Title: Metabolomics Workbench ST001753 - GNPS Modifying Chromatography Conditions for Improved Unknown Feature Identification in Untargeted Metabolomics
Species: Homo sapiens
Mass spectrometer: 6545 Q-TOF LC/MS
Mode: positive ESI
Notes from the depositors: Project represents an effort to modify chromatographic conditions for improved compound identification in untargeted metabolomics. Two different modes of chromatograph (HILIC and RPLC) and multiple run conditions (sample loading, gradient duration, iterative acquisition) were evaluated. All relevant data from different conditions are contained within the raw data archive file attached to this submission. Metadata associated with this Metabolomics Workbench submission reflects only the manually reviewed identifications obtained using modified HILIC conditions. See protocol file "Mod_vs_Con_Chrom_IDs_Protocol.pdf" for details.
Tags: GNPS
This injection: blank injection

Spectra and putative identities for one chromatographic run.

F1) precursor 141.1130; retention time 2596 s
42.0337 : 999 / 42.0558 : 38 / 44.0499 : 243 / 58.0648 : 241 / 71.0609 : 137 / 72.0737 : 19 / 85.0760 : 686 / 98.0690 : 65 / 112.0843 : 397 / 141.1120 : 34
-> Putatively Methenamine (C6H12N4, [M+H]+): C1N2CN3CN1CN(C2)C3. (Triazinanes)

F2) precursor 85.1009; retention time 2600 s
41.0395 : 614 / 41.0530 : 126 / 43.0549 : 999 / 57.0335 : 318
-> Composition C6H13+; not identified further.

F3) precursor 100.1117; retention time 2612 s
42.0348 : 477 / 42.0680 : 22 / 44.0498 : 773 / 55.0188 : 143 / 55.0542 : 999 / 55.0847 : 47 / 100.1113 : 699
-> Composition C6H14N+; not identified further.
